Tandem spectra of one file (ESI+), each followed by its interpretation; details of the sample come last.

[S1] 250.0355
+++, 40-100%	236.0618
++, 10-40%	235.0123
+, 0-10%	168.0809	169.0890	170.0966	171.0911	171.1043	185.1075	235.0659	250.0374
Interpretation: Unknown. Observed at 18.5 min.

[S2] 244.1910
+++, 40-100%	88.0223	99.0811 [C6H11O+]	138.1281	181.1591 [C12H21O+]	209.1540 [C13H21O2+]	226.1807 [C13H24NO2+]
++, 10-40%	57.0707 [C4H9+]	69.0707 [C5H9+]	81.0706 [C6H9+]	83.0862 [C6H11+]	90.0181	95.0862 [C7H11+]	97.1019 [C7H13+]	98.0971	107.0863 [C8H11+]	109.1018 [C8H13+]	121.1017 [C9H13+]	121.9899	123.1172 [C9H15+]	125.0966 [C8H13O+]	135.0809	135.1172 [C10H15+]	137.0965	153.0913	163.1485 [C12H19+]	173.1328 [C13H17+]	185.1292	191.1434 [C13H19O+]
Interpretation: Composition C13H26NO3+; not identified further. (p = 0.98). Observed at 18.7 min.

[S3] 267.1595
+++, 40-100%	123.0809 [C8H11O+]	169.0863 [C9H13O3+]
++, 10-40%	95.0863 [C7H11+]	97.0654 [C6H9O+]	109.0653 [C7H9O+]	109.1017 [C8H13+]	113.0603 [C6H9O2+]	119.0861 [C9H11+]	121.1017 [C9H13+]	133.1017 [C10H13+]	137.0964 [C9H13O+]	139.0757 [C8H11O2+]	147.1172 [C11H15+]	159.1172 [C12H15+]	163.1120 [C11H15O+]	185.1328 [C14H17+]	187.1485 [C14H19+]	191.1434 [C13H19O+]	251.1645	267.1604 [C15H23O4+ (precursor)]
+, 0-10%	57.0707 [C4H9+]	81.0706 [C6H9+]	107.0861 [C8H11+]	111.0445 [C6H7O2+]	135.0807 [C9H11O+]	161.1330 [C12H17+]	191.1071 [C12H15O2+]	252.0742
Interpretation: Composition C15H23O4+; not identified further. (p = 1.00). Observed at 18.8 min.

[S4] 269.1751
+++, 40-100%	81.0706 [C6H9+]	95.0862 [C7H11+]	97.0655 [C6H9O+]	109.1017 [C8H13+]	121.1016 [C9H13+]	123.0809 [C8H11O+]
++, 10-40%	57.0708 [C4H9+]	67.0550 [C5H7+]	69.0707 [C5H9+]	83.0863 [C6H11+]	93.0706 [C7H9+]	99.0447 [C5H7O2+]	107.0861 [C8H11+]	111.0445 [C6H7O2+]	111.0810 [C7H11O+]	113.0603 [C6H9O2+]	115.0758 [C6H11O2+]	119.0860 [C9H11+]	123.1173 [C9H15+]	125.0965 [C8H13O+]	133.1016 [C10H13+]	135.1172 [C10H15+]	137.0964 [C9H13O+]	147.1172 [C11H15+]	159.1171 [C12H15+]	187.1486 [C14H19+]	191.1435 [C13H19O+]	251.2010
Interpretation: C15H25O4+; most likely C15H24O4 as [M+H]+. No structure assigned. (p = 0.92). Observed at 18.8 min.

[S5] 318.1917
+++, 40-100%	69.0706 [C5H9+]	95.0497 [C6H7O+]	95.0862 [C7H11+]	97.0655 [C6H9O+]	99.0447 [C5H7O2+]	113.0602 [C6H9O2+]	123.0810 [C8H11O+]	170.0966	174.0916
++, 10-40%	55.0550 [C4H7+]	57.0344 [C3H5O+]	59.0500 [C3H7O+]	67.0550 [C5H7+]	71.0499 [C4H7O+]	81.0705 [C6H9+]	83.0863 [C6H11+]	99.0810 [C6H11O+]	101.0603 [C5H9O2+]	107.0864 [C8H11+]	109.0654 [C7H9O+]	109.1016 [C8H13+]	111.0445 [C6H7O2+]	111.0811 [C7H11O+]	115.0758 [C6H11O2+]	121.1017 [C9H13+]	171.1023	175.0954	234.0583
Interpretation: Composition C15H28NO6+; not identified further. (p = 0.96). Observed at 18.9 min.

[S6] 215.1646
+++, 40-100%	57.0344 [C3H5O+]	95.0862 [C7H11+]	109.1017 [C8H13+]	127.1121 [C8H15O+]	151.1485 [C11H19+]	155.1070 [C9H15O2+]	161.1327 [C12H17+]	215.1647 [C12H23O3+ (precursor)]
++, 10-40%	57.0708 [C4H9+]	69.0707 [C5H9+]	81.0706 [C6H9+]	83.0863 [C6H11+]	85.0655 [C5H9O+]	97.0654 [C6H9O+]	97.1018 [C7H13+]	99.0810 [C6H11O+]	107.0861 [C8H11+]	113.0602 [C6H9O2+]	119.0860 [C9H11+]	121.0288	121.1015 [C9H13+]	123.0809	123.1173 [C9H15+]	137.0964 [C9H13O+]	141.0008	158.0271	169.1591 [C11H21O+]	179.1433 [C12H19O+]
Interpretation: C12H23O3+; most likely C12H22O3 as [M+H]+. No structure assigned. (p = 0.95). Observed at 19.0 min.

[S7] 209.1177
+++, 40-100%	88.0223	109.0654 [C7H9O+]	135.0808 [C9H11O+]	135.1172 [C10H15+]	181.0652	191.1435
++, 10-40%	57.0708 [C4H9+]	59.0500 [C3H7O+]	69.0707 [C5H9+]	95.0862 [C7H11+]	107.0861 [C8H11+]	113.0602 [C6H9O2+]	115.0760 [C6H11O2+]	121.1015 [C9H13+]	123.1174 [C9H15+]	133.1015 [C10H13+]	149.1330	153.0701	163.1485	173.1328	209.1159 [C12H17O3+ (precursor)]
+, 0-10%	83.0862 [C6H11+]	93.0705 [C7H9+]	109.1017 [C8H13+]	149.0966 [C10H13O+]	151.1121 [C10H15O+]	163.1115	191.1067 [C12H15O2+]
Interpretation: C12H17O3+; most likely C12H16O3 as [M+H]+. No structure assigned. (p = 0.92). Observed at 19.0 min.

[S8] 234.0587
+++, 40-100%	93.0580 [C6H7N+•]	234.0588 [C12H12NO2S+ (precursor)]
++, 10-40%	170.0968	174.0916	186.0918 [C12H12NO+]	206.0638 [C11H12NOS+]
+, 0-10%	57.0707	69.0706	94.0612	95.0861	121.1016	141.0686	155.0712	171.1048	173.0815	202.0868	203.0944	217.0561	217.1068
Interpretation: Tentative composition C12H12NO2S+. (p = 0.69). Observed at 19.1 min.

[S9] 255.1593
+++, 40-100%	57.0708 [C4H9+]	69.0707 [C5H9+]	81.0705 [C6H9+]	88.0222	95.0862 [C7H11+]	97.0654 [C6H9O+]	99.0447 [C5H7O2+]	107.0860 [C8H11+]	109.1017 [C8H13+]	111.0445 [C6H7O2+]	121.1016 [C9H13+]	123.0809 [C8H11O+]	137.0964 [C9H13O+]	159.1174 [C12H15+]	169.9731	178.0326	215.9789
++, 10-40%	83.0863 [C6H11+]	93.0704 [C7H9+]	99.0810 [C6H11O+]	111.0810 [C7H11O+]	111.1172 [C8H15+]	113.0603 [C6H9O2+]	119.0860 [C9H11+]	123.1173 [C9H15+]	135.1169 [C10H15+]	177.1278 [C12H17O+]	239.0590
Interpretation: Composition C14H23O4+; not identified further. (p = 0.97). Observed at 19.1 min.

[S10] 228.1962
+++, 40-100%	69.0707 [C5H9+]	81.0706 [C6H9+]	83.0862 [C6H11+]	95.0862 [C7H11+]	109.1017 [C8H13+]	132.0447	175.1485 [C13H19+]
++, 10-40%	55.0550 [C4H7+]	57.0708 [C4H9+]	67.0550 [C5H7+]	93.0705 [C7H9+]	97.0655 [C6H9O+]	97.1018 [C7H13+]	107.0861 [C8H11+]	111.0808 [C7H11O+]	119.0860 [C9H11+]	121.1015 [C9H13+]	123.0808 [C8H11O+]	123.1172 [C9H15+]	130.0655	133.1015 [C10H13+]	135.1172 [C10H15+]	147.1170 [C11H15+]	150.0679	163.1484 [C12H19+]	163.9405	203.0943	213.0912
Interpretation: Composition C13H26NO2+; not identified further. Likely class: Fatty Acyls. (p = 1.00). Observed at 19.2 min.

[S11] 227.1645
+++, 40-100%	69.0707 [C5H9+]	81.0706 [C6H9+]	83.0863 [C6H11+]	95.0862 [C7H11+]	97.1019 [C7H13+]	107.0861 [C8H11+]	109.1017 [C8H13+]	121.1017 [C9H13+]
++, 10-40%	55.0551 [C4H7+]	57.0707 [C4H9+]	67.0551 [C5H7+]	71.0499 [C4H7O+]	93.0706 [C7H9+]	97.0655 [C6H9O+]	111.0811 [C7H11O+]	123.0809 [C8H11O+]	123.1173 [C9H15+]	125.0965 [C8H13O+]	130.0654	132.0448	133.1014 [C10H13+]	135.1171 [C10H15+]	163.1485 [C12H19+]	163.9405	173.1326 [C13H17+]	175.1485	183.0607	209.1537 [C13H21O2+]
Interpretation: Composition C13H23O3+; not identified further. (p = 1.00). Observed at 19.3 min.

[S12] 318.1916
+++, 40-100%	113.0602 [C6H9O2+]
++, 10-40%	55.0551 [C4H7+]	57.0344 [C3H5O+]	69.0707 [C5H9+]	81.0706 [C6H9+]	83.0862 [C6H11+]	93.0705 [C7H9+]	95.0862 [C7H11+]	107.0860 [C8H11+]	109.0652 [C7H9O+]	111.0810 [C7H11O+]	121.1018 [C9H13+]	123.0808 [C8H11O+]	149.0963 [C10H13O+]	167.1069 [C10H15O2+]
+, 0-10%	59.0499 [C3H7O+]	67.0550 [C5H7+]	71.0498 [C4H7O+]	85.0655 [C5H9O+]	95.0498 [C6H7O+]	97.0652 [C6H9O+]	99.0445 [C5H7O2+]	99.0810 [C6H11O+]	101.0603 [C5H9O2+]	125.0965 [C8H13O+]	139.1122 [C9H15O+]	170.0964	171.1014
Interpretation: C15H28NO6+; most likely C15H24O6 as [M+NH4]+. No structure assigned. (p = 0.91). Observed at 19.4 min.

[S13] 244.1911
+++, 40-100%	57.0708 [C4H9+]	81.0706 [C6H9+]	83.0863 [C6H11+]	95.0861 [C7H11+]	97.1018 [C7H13+]	153.0913	163.1485 [C12H19+]	181.1590 [C12H21O+]	191.1434 [C13H19O+]	209.1540 [C13H21O2+]	226.1805 [C13H24NO2+]
++, 10-40%	69.0707 [C5H9+]	71.0864 [C5H11+]	73.0656 [C4H9O+]	88.0223	97.0654 [C6H9O+]	99.0447 [C5H7O2+]	99.0811 [C6H11O+]	107.0860 [C8H11+]	109.1016 [C8H13+]	111.0811 [C7H11O+]	121.1016 [C9H13+]	123.1173 [C9H15+]	125.0965 [C8H13O+]	127.1121 [C8H15O+]	135.1171 [C10H15+]	173.1326 [C13H17+]	226.0314
Interpretation: Composition C13H26NO3+; not identified further. (p = 0.99). Observed at 19.4 min.

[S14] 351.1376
+++, 40-100%	157.0889 [C11H11N+•]	170.0967	172.0760 [C11H10NO+]	174.0917	351.1378 [C17H23N2O4S+ (precursor)]
++, 10-40%	72.0816 [C4H10N+]	171.1034	186.0919 [C12H12NO+]	202.0867 [C12H12NO2+]	234.0586 [C12H12NO2S+]	252.0695 [C12H14NO3S+]	305.1323 [C16H21N2O2S+]	336.1141 [C16H20N2O4S+•]
+, 0-10%	70.0658 [C4H8N+]	84.9603	131.0493 [C9H7O+]	146.0969 [C10H12N+]	156.0812 [C11H10N+]	158.0923	160.0758 [C10H10NO+]	172.1069	173.0797	175.0952	185.1198	187.0950	236.0614	250.0776	337.1169
Interpretation: C17H23N2O4S+; most likely C17H22N2O4S as [M+H]+. No structure assigned. Likely class: Naphthalenes. (p = 0.99). Observed at 19.5 min.
Candidates for C17H22N2O4S [M+H]+, with the chance of each: CC(C)C(NS(=O)(=O)c1cccc2c(N(C)C)cccc12)C(=O)O, p=0.46; CCCC(NS(=O)(=O)c1cccc2c(N(C)C)cccc12)C(=O)O, p=0.05; none of these, p=0.49

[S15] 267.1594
+++, 40-100%	95.0862 [C7H11+]	109.1017 [C8H13+]	121.1017 [C9H13+]	123.0809 [C8H11O+]	157.0891	158.0605	158.0922	169.0862 [C9H13O3+]	252.0741
++, 10-40%	57.0708 [C4H9+]	69.0707 [C5H9+]	81.0706 [C6H9+]	97.0655 [C6H9O+]	107.0861 [C8H11+]	109.0654 [C7H9O+]	111.0810 [C7H11O+]	113.0602 [C6H9O2+]	123.1171 [C9H15+]	137.0966 [C9H13O+]	159.0639	160.0764	167.9940	187.1486 [C14H19+]	209.1178 [C12H17O3+]	222.0056	249.1493 [C15H21O3+]	250.0554	251.0805
Interpretation: Composition C15H23O4+; not identified further. (p = 0.99). Observed at 19.5 min.

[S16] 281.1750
+++, 40-100%	97.0654 [C6H9O+]	167.9939
++, 10-40%	115.0758 [C6H11O2+]	224.0202	258.0789	264.0516
+, 0-10%	57.0707 [C4H9+]	69.0706 [C5H9+]	79.0549	81.0706 [C6H9+]	83.0862	88.0223	95.0862	107.0860 [C8H11+]	109.1017 [C8H13+]	113.0602	121.1017 [C9H13+]	123.0808 [C8H11O+]	123.1172 [C9H15+]	125.0965 [C8H13O+]	147.1170 [C11H15+]	187.1486	222.0413	226.8939	231.9951	240.0685	245.1543	281.1759 [C16H25O4+ (precursor)]
Interpretation: Composition C16H25O4+; not identified further. (p = 0.98). Observed at 19.6 min.
Candidates for C16H24O4 [M+H]+, with the chance of each: CC1CC2OC2CC1COC(=O)C1CC2OC2CC1C, p=0.09; CC1CC(C(=O)OCC2CCC3OC3(C)C2)CC2OC12, p=0.09; CC12CC(COC(=O)C3(C)CCCC4OC43)CCC1O2, p=0.08; CC1C(C(=O)OCC2CCC3OC3(C)C2)CCC2OC21, p=0.07; CC1(C(=O)OCC2CCC3(C)OC3C2)CCC2OC2C1, p=0.07; none of these, p=0.60

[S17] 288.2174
+++, 40-100%	88.0223	97.0655 [C6H9O+]	99.0447 [C5H7O2+]	119.9941
++, 10-40%	57.0708 [C4H9+]	69.0708 [C5H9+]	73.0656 [C4H9O+]	81.0706 [C6H9+]	83.0862 [C6H11+]	95.0863 [C7H11+]	99.0811 [C6H11O+]	109.1017 [C8H13+]	111.0810 [C7H11O+]	113.0601 [C6H9O2+]	120.9973	121.1017 [C9H13+]	121.9898	123.0810 [C8H11O+]	137.0964 [C9H13O+]	219.0911	257.1107
+, 0-10%	57.0344 [C3H5O+]	101.0604 [C5H9O2+]	115.0759 [C6H11O2+]	119.0861 [C9H11+]	127.1118 [C8H15O+]	135.1171 [C10H15+]	235.1699 [C15H23O2+]
Interpretation: C15H30NO4+; most likely C15H26O4 as [M+NH4]+. No structure assigned. (p = 0.90). Observed at 19.7 min.

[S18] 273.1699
+++, 40-100%	121.1016 [C9H13+]	195.1384 [C12H19O2+]
++, 10-40%	57.0707 [C4H9+]	60.0453	88.0223	93.0706 [C7H9+]	95.0862 [C7H11+]	97.0655 [C6H9O+]	99.0810 [C6H11O+]	109.1017 [C8H13+]	139.1121 [C9H15O+]	141.0007	158.0275	196.1417	214.0901	254.2119	255.1594 [C14H23O4+]	256.1632
+, 0-10%	72.0451	81.0706 [C6H9+]	83.0861 [C6H11+]	85.0656 [C5H9O+]	123.0811 [C8H11O+]	123.1173 [C9H15+]	137.0965 [C9H13O+]	193.1586	241.2361	255.2150
Interpretation: Composition C14H25O5+; not identified further. (p = 0.97). Observed at 19.7 min.

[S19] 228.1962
+++, 40-100%	83.0862 [C6H11+]	95.0862 [C7H11+]	109.1017 [C8H13+]	135.1172 [C10H15+]	163.9406	175.1485 [C13H19+]
++, 10-40%	57.0707 [C4H9+]	67.0550 [C5H7+]	69.0707 [C5H9+]	81.0706 [C6H9+]	85.0655 [C5H9O+]	93.0705 [C7H9+]	97.0655 [C6H9O+]	97.1018 [C7H13+]	107.0860 [C8H11+]	111.0810 [C7H11O+]	113.0603 [C6H9O2+]	119.0861 [C9H11+]	121.1016 [C9H13+]	123.0810 [C8H11O+]	123.1172 [C9H15+]	132.0448	133.1016 [C10H13+]	149.1329 [C11H17+]	151.1485 [C11H19+]	165.1641 [C12H21+]	181.9512	193.1593 [C13H21O+]
Interpretation: Composition C13H26NO2+; not identified further. Likely class: Fatty Acyls. (p = 1.00). Observed at 19.7 min.

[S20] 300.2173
+++, 40-100%	240.2326
++, 10-40%	123.0809 [C8H11O+]	247.1696 [C16H23O2+]	265.1802 [C16H25O3+]
+, 0-10%	95.0862	97.0656 [C6H9O+]	99.0447	101.0604	109.1017 [C8H13+]	111.0811	113.0603 [C6H9O2+]	121.1016	137.0967	155.1071 [C9H15O2+]	219.1749 [C15H23O+]	237.1853 [C15H25O2+]
Interpretation: Tentative composition C16H30NO4+. (p = 0.89). Observed at 19.7 min.

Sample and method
Source given for the study: environmental samples
Material: fracking fluid
Method: amino acid targeted analysis
Study: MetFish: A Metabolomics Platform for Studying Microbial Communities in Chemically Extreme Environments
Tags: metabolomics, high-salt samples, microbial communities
